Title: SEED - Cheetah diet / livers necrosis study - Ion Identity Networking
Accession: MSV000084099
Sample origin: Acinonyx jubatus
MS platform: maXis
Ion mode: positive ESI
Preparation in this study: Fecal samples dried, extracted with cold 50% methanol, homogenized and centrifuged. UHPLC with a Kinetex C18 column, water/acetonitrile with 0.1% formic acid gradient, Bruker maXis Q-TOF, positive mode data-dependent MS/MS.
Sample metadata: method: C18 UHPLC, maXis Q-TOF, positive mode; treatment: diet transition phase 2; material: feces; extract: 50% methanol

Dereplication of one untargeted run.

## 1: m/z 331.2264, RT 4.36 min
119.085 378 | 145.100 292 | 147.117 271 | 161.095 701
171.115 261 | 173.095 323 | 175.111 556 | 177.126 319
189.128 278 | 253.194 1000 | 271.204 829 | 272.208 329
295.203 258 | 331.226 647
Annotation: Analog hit: 7-hydroxy-1,4a-dimethyl-9-oxo-7-propan-2-yl-2,3,4,4b,5,6,10,10a-octahydrophenanthrene-1-carboxylic acid | CC(C)C1(O)C=C2C(=O)CC3C(C)(C(=O)O)CCCC3(C)C2CC1 | [M+H-H2O]+ | delta +14.0157 | +CH2. Ion formula C21H31O3+. The formula is firmer than the structure.
Fragment ions: 119.085 C9H11+; 145.100 C11H13+; 147.117 C11H15+; 161.095 C11H13O+; 173.095 C12H13O+; 175.111 C12H15O+; 177.126 C12H17O+; 189.128 C13H17O+; 253.194 C19H25+; 271.204 C19H27O+; 331.226 precursor

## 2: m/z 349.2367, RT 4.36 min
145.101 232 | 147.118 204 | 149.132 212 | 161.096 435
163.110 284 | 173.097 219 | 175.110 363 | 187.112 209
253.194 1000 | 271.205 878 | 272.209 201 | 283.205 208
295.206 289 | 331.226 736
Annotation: Composition C21H33O4+; not identified further. Class: Steroids and steroid derivatives. (p = 1.00).
Fragment ions: 145.101 C11H13+; 149.132 C11H17+; 161.096 C11H13O+; 163.110 C11H15O+; 173.097 C12H13O+; 175.110 C12H15O+; 187.112 C13H15O+; 253.194 C19H25+; 271.205 C19H27O+; 283.205 C20H27O+; 295.206 C21H27O+; 331.226 C21H31O3+

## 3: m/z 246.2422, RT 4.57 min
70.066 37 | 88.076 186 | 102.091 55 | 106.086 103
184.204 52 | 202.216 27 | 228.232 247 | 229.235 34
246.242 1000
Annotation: Composition C14H32NO2+; not identified further. Class: Fatty Acyls. (p = 1.00).
Fragment ions: 202.216 C12H28NO+; 228.232 C14H30NO+; 246.242 precursor

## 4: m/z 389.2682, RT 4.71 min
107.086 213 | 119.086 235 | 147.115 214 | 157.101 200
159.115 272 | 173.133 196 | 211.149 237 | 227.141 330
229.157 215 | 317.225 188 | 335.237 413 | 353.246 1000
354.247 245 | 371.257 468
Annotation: Composition C24H37O4+; not identified further. Class: Steroids and steroid derivatives. (p = 1.00).
Fragment ions: 107.086 C8H11+; 119.086 C9H11+; 157.101 C12H13+; 159.115 C12H15+; 173.133 C13H17+; 211.149 C16H19+; 227.141 C16H19O+; 229.157 C16H21O+; 317.225 C24H29+; 335.237 C24H31O+; 353.246 C24H33O2+; 371.257 C24H35O3+
Possible structures (probability): 3-Dehydrocholic acid, CC(CCC(=O)O)C1CCC2C3C(O)CC4CC(=O)CCC4(C)C3CC(O)C12C as [M+H-H2O]+: 26%; CC(CCC(=O)O)C1CCC2C3CCC4CC(O)CC(=O)C4(C)C3CC(O)C12C as [M+H-H2O]+: 6%; 3,12-Diketocholanic acid, CC(CCC(=O)O)C1CCC2C3CCC4CC(=O)CCC4(C)C3CC(=O)C12C as [M+H]+: 5%; 2b-Hydroxycholate, CC(CCC(=O)O)C1CCC2C3C(O)CC4CC(O)C(O)CC4(C)C3CC(O)C12C as [M+H-2H2O]+: 4%; other: 59%

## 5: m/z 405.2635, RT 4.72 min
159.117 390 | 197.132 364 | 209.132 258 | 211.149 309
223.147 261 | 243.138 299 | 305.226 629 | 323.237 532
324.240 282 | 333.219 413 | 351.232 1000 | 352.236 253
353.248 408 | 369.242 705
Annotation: [M+H]+ of 3a-7,12-diketo-cholanic-acid (C24H36O5); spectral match. OC1CCC2(C)C(CC(=O)C3C2CC(=O)C2(C)C(C(C)CCC(=O)O)CCC32)C1. Compound class: Lipids and lipid-like molecules > Steroids and steroid derivatives.
Fragment ions: 159.117 C12H15+; 197.132 C15H17+; 209.132 C16H17+; 211.149 C16H19+; 243.138 C16H19O2+; 305.226 C23H29+; 323.237 C23H31O+; 333.219 C24H29O+; 351.232 C24H31O2+; 369.242 C24H33O3+

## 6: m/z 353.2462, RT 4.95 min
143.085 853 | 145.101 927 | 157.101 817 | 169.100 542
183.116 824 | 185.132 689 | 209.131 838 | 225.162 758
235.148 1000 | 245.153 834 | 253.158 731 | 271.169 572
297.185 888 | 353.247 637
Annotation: Composition C24H33O2+; not identified further. Class: Steroids and steroid derivatives. Possibly formed in the source. (p = 1.00).
Fragment ions: 143.085 C11H11+; 145.101 C11H13+; 157.101 C12H13+; 169.100 C13H13+; 183.116 C14H15+; 185.132 C14H17+; 209.131 C16H17+; 225.162 C17H21+; 235.148 C18H19+; 245.153 C16H21O2+; 253.158 C18H21O+; 271.169 C18H23O2+; 297.185 C20H25O2+; 353.247 precursor

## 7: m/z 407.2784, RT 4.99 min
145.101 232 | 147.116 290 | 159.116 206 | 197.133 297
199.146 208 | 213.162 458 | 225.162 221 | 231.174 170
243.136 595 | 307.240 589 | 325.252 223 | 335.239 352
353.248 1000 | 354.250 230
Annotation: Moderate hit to 3-alpha-7-beta-12-keto, CC(CCC(=O)O)C1CCC2C3C(O)CC4CC(O)CCC4(C)C3CC(=O)C12C; C24H38O5 as [M+H]+. The formula is firmer than the structure. (Lipids and lipid-like molecules > Steroids and steroid derivatives).
Fragment ions: 145.101 C11H13+; 147.116 C11H15+; 159.116 C12H15+; 197.133 C15H17+; 213.162 C16H21+; 231.174 C16H23O+; 325.252 C23H33O+; 353.248 C24H33O2+

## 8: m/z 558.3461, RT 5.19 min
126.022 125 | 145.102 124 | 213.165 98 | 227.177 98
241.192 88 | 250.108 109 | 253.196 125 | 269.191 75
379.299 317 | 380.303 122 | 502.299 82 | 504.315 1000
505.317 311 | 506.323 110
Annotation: C29H52NO7S+; most likely C29H51NO7S as [M+H]+. No structure assigned. Class: Steroids and steroid derivatives. (p = 0.90).
Fragment ions: 126.022 C2H8NO3S+; 145.102 C11H13+; 227.177 C17H23+; 250.108 C13H16NO4+; 253.196 C19H25+; 269.191 C19H25O+; 379.299 C27H39O+; 504.315 C29H46NO4S+
Possible structures for C29H51NO7S [M+H]+ (probability): CC(CCCC(C)C1CCC2C3C(O)CC4CC(O)CCC4(C)C3CC(O)C12C)C(=O)NCCS(=O)(=O)O: 44%; other: 56%

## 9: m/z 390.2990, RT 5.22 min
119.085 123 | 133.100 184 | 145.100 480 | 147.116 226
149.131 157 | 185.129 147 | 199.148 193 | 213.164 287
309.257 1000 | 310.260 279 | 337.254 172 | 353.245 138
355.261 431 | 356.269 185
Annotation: Composition C24H40NO3+; not identified further. Class: Steroids and steroid derivatives. (p = 0.98).
Fragment ions: 119.085 C9H11+; 133.100 C10H13+; 145.100 C11H13+; 147.116 C11H15+; 199.148 C15H19+; 213.164 C16H21+; 309.257 C23H33+; 337.254 C24H33O+; 355.261 C24H35O2+; 356.269 C24H36O2+•
Possible structures (probability): CC(CCC(=O)O)C1CCC2C3=CCC4CCCCC4(C)C3CC(=O)C21C as [M+NH4]+ (in silico): 7%; CC(CCC(=O)O)C1CCC2C3CCC4CC(N)CCC4(C)C3CC(=O)C12C as [M+H]+ (in silico): 3%; other: 90%

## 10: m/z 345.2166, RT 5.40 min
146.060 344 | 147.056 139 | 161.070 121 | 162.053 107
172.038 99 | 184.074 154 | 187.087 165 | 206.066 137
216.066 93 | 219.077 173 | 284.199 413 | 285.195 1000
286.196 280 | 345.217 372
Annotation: C20H29N2O3+; most likely C20H28N2O3 as [M+H]+. No structure assigned. (p = 0.84).
Fragment ions: 146.060 C9H8NO+; 147.056 C8H7N2O+; 161.070 C9H9N2O+; 162.053 C9H8NO2+; 172.038 C10H6NO2+; 184.074 C12H10NO+; 187.087 C11H11N2O+; 216.066 C12H10NO3+; 284.199 C19H26NO+; 285.195 C18H25N2O+; 345.217 precursor

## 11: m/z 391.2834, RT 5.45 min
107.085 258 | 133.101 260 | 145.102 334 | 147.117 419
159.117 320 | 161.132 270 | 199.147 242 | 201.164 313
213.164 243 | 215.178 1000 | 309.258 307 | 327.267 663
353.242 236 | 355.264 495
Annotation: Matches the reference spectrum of 12-Ketolithocholic acid. Formula C24H38O4, ion [M+H]+, structure CC(CCC(=O)O)C1CCC2C3CCC4CC(O)CCC4(C)C3CC(=O)C12C. (Steroids and steroid derivatives).
Fragment ions: 107.085 C8H11+; 133.101 C10H13+; 145.102 C11H13+; 147.117 C11H15+; 159.117 C12H15+; 161.132 C12H17+; 199.147 C15H19+; 201.164 C15H21+; 213.164 C16H21+; 215.178 C16H23+; 309.258 C23H33+; 327.267 C23H35O+; 355.264 C24H35O2+

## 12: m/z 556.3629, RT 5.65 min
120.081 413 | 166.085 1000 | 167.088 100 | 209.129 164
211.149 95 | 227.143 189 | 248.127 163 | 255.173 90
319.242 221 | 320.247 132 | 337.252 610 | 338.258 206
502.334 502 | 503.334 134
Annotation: [M+H]+ of Phe-CA (C33H49NO6); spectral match. CC(CCC(=O)NC(Cc1ccccc1)C(=O)O)C1CCC2C3C(O)CC4CC(O)CCC4(C)C3CC(O)C12C.
Fragment ions: 120.081 C8H10N+ phenylalanine immonium; 166.085 C9H12NO2+; 227.143 C16H19O+; 248.127 C14H18NO3+; 255.173 C18H23O+; 319.242 C24H31+; 337.252 C24H33O+; 502.334 C33H44NO3+; 503.334 C30H47O6+

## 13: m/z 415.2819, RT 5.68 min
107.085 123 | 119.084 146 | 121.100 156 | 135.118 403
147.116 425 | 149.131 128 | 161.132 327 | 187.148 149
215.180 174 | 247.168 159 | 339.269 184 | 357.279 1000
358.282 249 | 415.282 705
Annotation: ChenoDeoxyCholic acid, CC(CCC(=O)O)C1CCC2C3C(O)CC4CC(O)CCC4(C)C3CCC12C or a close isomer (C24H40O4, [M+Na]+). Class: Steroids and steroid derivatives. (p = 0.92).
Fragment ions: 107.085 C8H11+; 121.100 C9H13+; 135.118 C10H15+; 147.116 C11H15+; 161.132 C12H17+; 187.148 C14H19+; 215.180 C16H23+; 247.168 C16H23O2+; 339.269 C24H35O+; 357.279 C24H37O2+; 415.282 precursor
Possible structures for C24H40O4 [M+Na]+ (probability): Deoxycholic acid, CC(CCC(=O)O)C1CCC2C3CCC4CC(O)CCC4(C)C3CC(O)C12C: 30%; ChenoDeoxyCholic acid, CC(CCC(=O)O)C1CCC2C3C(O)CC4CC(O)CCC4(C)C3CCC12C: 6%; CC(CCC(=O)O)C1CCC2C3CCC4CC(O)CCC4(C)C3C(O)CC12C: 5%; Hyodeoxycholic acid, CC(CCC(=O)O)C1CCC2C3CC(O)C4CC(O)CCC4(C)C3CCC12C: 3%; other: 56%

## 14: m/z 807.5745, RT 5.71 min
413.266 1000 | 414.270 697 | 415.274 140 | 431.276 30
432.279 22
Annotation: Composition C48H80NaO8+; not identified further. Class: Steroids and steroid derivatives. (p = 0.96).
Possible structures for C24H40O4 [2M+Na]+ (probability): ChenoDeoxyCholic acid, CC(CCC(=O)O)C1CCC2C3C(O)CC4CC(O)CCC4(C)C3CCC12C: 12%; Hyodeoxycholic acid, CC(CCC(=O)O)C1CCC2C3CC(O)C4CC(O)CCC4(C)C3CCC12C: 9%; CC(CCC(=O)O)C1CCC2C3CCC4CC(O)CCC4(C)C3C(O)CC12C: 7%; Isodeoxycholic acid, CC(CCC(=O)O)C1CCC2C3C(O)CC4CCCCC4(C)C3CC(O)C12C: 3%; other: 69%

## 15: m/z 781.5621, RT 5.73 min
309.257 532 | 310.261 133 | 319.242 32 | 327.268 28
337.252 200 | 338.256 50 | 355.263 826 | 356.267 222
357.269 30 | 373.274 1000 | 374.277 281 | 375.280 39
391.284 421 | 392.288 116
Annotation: Composition C48H77O8+; not identified further. Class: Steroids and steroid derivatives. (p = 1.00).
Fragment ions: 309.257 C23H33+; 337.252 C24H33O+; 355.263 C24H35O2+; 373.274 C24H37O3+; 391.284 C24H39O4+

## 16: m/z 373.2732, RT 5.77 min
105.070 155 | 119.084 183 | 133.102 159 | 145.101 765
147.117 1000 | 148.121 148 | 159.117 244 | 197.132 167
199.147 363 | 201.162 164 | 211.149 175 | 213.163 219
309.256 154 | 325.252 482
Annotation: Level 3: related to the [M+H-H2O]+ ion of 3-alpha-7-beta-12-keto, CC(CCC(=O)O)C1CCC2C3C(O)CC4CC(O)CCC4(C)C3CC(=O)C12C, with -O (-15.9949 Da). Ion formula C24H37O3+. The scaffold is a hypothesis. Co-elutes with 15, which gives this ion as a fragment: possibly formed in the source.
Fragment ions: 105.070 C8H9+; 119.084 C9H11+; 145.101 C11H13+; 147.117 C11H15+; 159.117 C12H15+; 197.132 C15H17+; 199.147 C15H19+; 201.162 C15H21+; 211.149 C16H19+; 213.163 C16H21+; 309.256 C23H33+; 325.252 C23H33O+

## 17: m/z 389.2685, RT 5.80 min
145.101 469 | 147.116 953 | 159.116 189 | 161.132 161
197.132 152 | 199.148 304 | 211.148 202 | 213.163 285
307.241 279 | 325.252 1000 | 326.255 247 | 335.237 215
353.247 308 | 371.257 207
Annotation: Composition C24H37O4+; not identified further. Class: Steroids and steroid derivatives. (p = 1.00).
Fragment ions: 145.101 C11H13+; 147.116 C11H15+; 159.116 C12H15+; 161.132 C12H17+; 197.132 C15H17+; 199.148 C15H19+; 211.148 C16H19+; 213.163 C16H21+; 307.241 C23H31+; 325.252 C23H33O+; 335.237 C24H31O+; 353.247 C24H33O2+; 371.257 C24H35O3+

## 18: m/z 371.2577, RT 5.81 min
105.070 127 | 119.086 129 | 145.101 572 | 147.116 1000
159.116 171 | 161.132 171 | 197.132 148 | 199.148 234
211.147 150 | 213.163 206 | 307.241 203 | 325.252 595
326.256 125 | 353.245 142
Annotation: Composition C24H35O3+; not identified further. Class: Steroids and steroid derivatives. (p = 1.00).
Fragment ions: 105.070 C8H9+; 119.086 C9H11+; 145.101 C11H13+; 147.116 C11H15+; 159.116 C12H15+; 161.132 C12H17+; 197.132 C15H17+; 199.148 C15H19+; 211.147 C16H19+; 213.163 C16H21+; 307.241 C23H31+; 325.252 C23H33O+; 353.245 C24H33O2+

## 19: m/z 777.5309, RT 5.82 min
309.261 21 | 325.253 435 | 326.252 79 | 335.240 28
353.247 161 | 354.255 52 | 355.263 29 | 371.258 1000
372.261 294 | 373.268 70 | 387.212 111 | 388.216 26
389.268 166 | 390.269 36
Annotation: Composition C48H73O8+; not identified further. Class: Steroids and steroid derivatives. (p = 0.98).
Fragment ions: 325.253 C23H33O+; 353.247 C24H33O2+; 371.258 C24H35O3+; 387.212 C30H27+; 389.268 C24H37O4+

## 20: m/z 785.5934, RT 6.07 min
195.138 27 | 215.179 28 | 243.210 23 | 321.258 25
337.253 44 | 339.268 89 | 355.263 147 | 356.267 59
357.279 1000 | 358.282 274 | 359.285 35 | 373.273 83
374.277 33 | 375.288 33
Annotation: Composition C48H81O8+; not identified further. Class: Steroids and steroid derivatives. (p = 1.00).
Fragment ions: 337.253 C24H33O+; 339.268 C24H35O+; 355.263 C24H35O2+; 357.279 C24H37O2+; 373.273 C24H37O3+

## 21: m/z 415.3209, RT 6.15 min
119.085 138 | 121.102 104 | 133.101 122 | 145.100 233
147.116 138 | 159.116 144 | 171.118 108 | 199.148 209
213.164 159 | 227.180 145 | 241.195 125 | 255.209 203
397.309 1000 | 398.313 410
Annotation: Level 2: trihydroxycholestanoic acid | C27H46O5 | [M+H-2H2O]+ | CC(CCCC(C)C1CCC2C3C(O)CC4CC(O)CCC4(C)C3CC(O)C12C)C(=O)O. Compound class: Lipids and lipid-like molecules > Steroids and steroid derivatives.
Fragment ions: 119.085 C9H11+; 121.102 C9H13+; 133.101 C10H13+; 145.100 C11H13+; 147.116 C11H15+; 159.116 C12H15+; 199.148 C15H19+; 213.164 C16H21+; 227.180 C17H23+; 241.195 C18H25+; 255.209 C19H27+; 397.309 C27H41O2+

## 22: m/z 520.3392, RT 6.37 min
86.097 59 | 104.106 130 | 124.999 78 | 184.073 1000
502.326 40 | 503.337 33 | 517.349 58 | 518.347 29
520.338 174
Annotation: Level 3: LPC 18:2 | C26H50NO7P | [M+H]+. The chain is known only by its carbons and double bonds.
Fragment ions: 86.097 C5H12N+; 124.999 C2H6O4P+; 184.073 C5H15NO4P+; 520.338 precursor

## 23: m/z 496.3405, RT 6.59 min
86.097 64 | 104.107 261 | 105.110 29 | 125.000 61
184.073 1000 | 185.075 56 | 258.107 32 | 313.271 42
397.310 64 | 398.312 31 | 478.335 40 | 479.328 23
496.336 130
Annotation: lysophosphatidylcholine; LPC 16:0; C24H50NO7P; [M+H]+.
Fragment ions: 86.097 C5H12N+; 104.107 C5H14NO+; 125.000 C2H6O4P+; 184.073 C5H15NO4P+; 313.271 C19H37O3+; 496.336 precursor

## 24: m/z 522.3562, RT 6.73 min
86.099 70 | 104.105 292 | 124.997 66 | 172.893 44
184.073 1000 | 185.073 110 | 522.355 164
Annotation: [M+H]+ of LPC 18:1, C26H52NO7P (rule-based lipid annotation).
Fragment ions: 184.073 C5H15NO4P+; 522.355 precursor

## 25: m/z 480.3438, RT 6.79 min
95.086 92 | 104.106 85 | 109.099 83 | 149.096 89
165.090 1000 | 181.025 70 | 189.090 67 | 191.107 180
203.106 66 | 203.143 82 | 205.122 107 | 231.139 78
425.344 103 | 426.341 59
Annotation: Composition C24H51NO6P+; not identified further. (p = 0.95).
Fragment ions: 95.086 C7H11+; 149.096 C10H13O+; 165.090 C10H13O2+; 181.025 C5H10O5P+; 189.090 C12H13O2+; 191.107 C12H15O2+; 203.106 C13H15O2+; 203.143 C14H19O+; 205.122 C13H17O2+

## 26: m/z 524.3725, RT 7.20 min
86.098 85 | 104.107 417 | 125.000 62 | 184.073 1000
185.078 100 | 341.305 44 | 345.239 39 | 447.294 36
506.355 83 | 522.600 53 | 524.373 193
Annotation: lysophosphatidylcholine; LPC 18:0; C26H54NO7P; [M+H]+.
Fragment ions: 104.107 C5H14NO+; 125.000 C2H6O4P+; 184.073 C5H15NO4P+; 341.305 C21H41O3+; 524.373 precursor

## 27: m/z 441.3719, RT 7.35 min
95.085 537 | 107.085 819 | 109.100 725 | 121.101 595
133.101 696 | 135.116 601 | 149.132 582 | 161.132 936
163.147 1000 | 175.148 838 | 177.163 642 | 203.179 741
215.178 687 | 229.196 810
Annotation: Neutral formula C30H48O2 ([M+H]+); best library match Soyaspongenol C, SMILES OC1CCC2(C)C(CCC3(C)C2CC=C2C4CC(C)(C)C=CC4(C)CCC23C)C1(C)CO. Belongs to Lipids and lipid-like molecules > Prenol lipids.
Fragment ions: 95.085 C7H11+; 107.085 C8H11+; 109.100 C8H13+; 121.101 C9H13+; 133.101 C10H13+; 135.116 C10H15+; 149.132 C11H17+; 161.132 C12H17+; 163.147 C12H19+; 175.148 C13H19+; 177.163 C13H21+; 203.179 C15H23+; 215.178 C16H23+; 229.196 C17H25+

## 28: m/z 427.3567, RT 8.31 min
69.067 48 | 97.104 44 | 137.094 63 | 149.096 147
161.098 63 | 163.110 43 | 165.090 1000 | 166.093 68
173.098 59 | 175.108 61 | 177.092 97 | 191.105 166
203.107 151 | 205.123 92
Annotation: Composition C29H47O2+; not identified further. Class: Prenol lipids. (p = 0.94).
Fragment ions: 149.096 C10H13O+; 165.090 C10H13O2+; 191.105 C12H15O2+; 203.107 C13H15O2+; 205.123 C13H17O2+
Possible structures for C29H46O2 [M+H]+ (probability): CC(C)=CCCC(C)=CCCC(C)CCCC1(C)CCc2c(C)c(O)c(C)c(C)c2O1: 48%; other: 52%

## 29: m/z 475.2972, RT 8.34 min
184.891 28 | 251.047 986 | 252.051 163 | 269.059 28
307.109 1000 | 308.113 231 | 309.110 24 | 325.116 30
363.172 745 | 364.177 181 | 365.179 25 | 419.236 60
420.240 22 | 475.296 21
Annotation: C28H44O4P+; most likely C28H43O4P as [M+H]+. No structure assigned. Class: Organic phosphoric acids and derivatives. (p = 0.90).
Fragment ions: 251.047 C12H12O4P+; 307.109 C16H20O4P+; 363.172 C20H28O4P+; 419.236 C24H36O4P+; 475.296 precursor
Possible structures for C28H43O4P [M+H]+ (probability): bis(2,4-ditert-butylphenyl) hydrogen phosphate, CC(C)(C)c1ccc(OP(=O)(O)Oc2ccc(C(C)(C)C)cc2C(C)(C)C)c(C(C)(C)C)c1: 30%; bis(2,6-ditert-butylphenyl) hydrogen phosphate, CC(C)(C)c1cccc(C(C)(C)C)c1OP(=O)(O)Oc1c(C(C)(C)C)cccc1C(C)(C)C: 7%; CC(C)(C)CC(C)(C)c1ccc(OP(=O)(O)Oc2ccc(C(C)(C)CC(C)(C)C)cc2)cc1: 4%; bis(3,5-ditert-butylphenyl) hydrogen phosphate, CC(C)(C)c1cc(OP(=O)(O)Oc2cc(C(C)(C)C)cc(C(C)(C)C)c2)cc(C(C)(C)C)c1: 3%; other: 56%

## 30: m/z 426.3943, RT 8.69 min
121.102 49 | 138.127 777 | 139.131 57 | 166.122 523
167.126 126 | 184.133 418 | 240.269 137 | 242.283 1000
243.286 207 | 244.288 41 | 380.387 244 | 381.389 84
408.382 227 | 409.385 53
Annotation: C26H52NO3+; most likely C26H51NO3 as [M+H]+. No structure assigned. Class: Fatty Acyls. (p = 0.99).
Fragment ions: 138.127 C9H16N+; 166.122 C10H16NO+; 184.133 C10H18NO2+; 240.269 C16H34N+; 242.283 C16H36N+; 380.387 C25H50NO+; 408.382 C26H50NO2+
Possible structures for C26H51NO3 [M+H]+ (probability): CCCCCCCCCCCCCCCCNC(=O)CCCCCCCCC(=O)O (in silico): 18%; other: 82%

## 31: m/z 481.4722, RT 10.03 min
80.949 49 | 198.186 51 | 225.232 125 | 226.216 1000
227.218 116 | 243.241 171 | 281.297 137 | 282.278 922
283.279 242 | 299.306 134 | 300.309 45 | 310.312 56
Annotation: C30H61N2O2+; most likely C30H60N2O2 as [M+H]+. No structure assigned. (p = 0.97).
Fragment ions: 225.232 C14H29N2+; 226.216 C14H28NO+; 243.241 C14H31N2O+; 282.278 C18H36NO+; 299.306 C18H39N2O+; 310.312 C20H40NO+
Possible structures for C30H60N2O2 [M+H]+ (probability): CCCCCCCCCCCCCCCC(=O)NCCNC(=O)CCCCCCCCCCC (in silico): 18%; other: 82%

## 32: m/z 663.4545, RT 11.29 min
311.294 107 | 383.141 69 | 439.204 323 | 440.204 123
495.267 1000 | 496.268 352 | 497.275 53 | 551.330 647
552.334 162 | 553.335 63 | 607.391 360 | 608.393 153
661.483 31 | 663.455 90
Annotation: Level 2: Tris(2,4-di-tert-butylphenyl)phosphate | C42H63O4P | [M+H]+ | O=P(Oc1ccc(C(C)(C)C)cc1C(C)(C)C)(Oc1ccc(C(C)(C)C)cc1C(C)(C)C)Oc1ccc(C(C)(C)C)cc1C(C)(C)C. Compound class: Organic acids and derivatives > Organic phosphoric acids and derivatives.
Fragment ions: 383.141 C22H24O4P+; 439.204 C26H32O4P+; 495.267 C30H40O4P+; 551.330 C34H48O4P+; 607.391 C38H56O4P+; 663.455 precursor
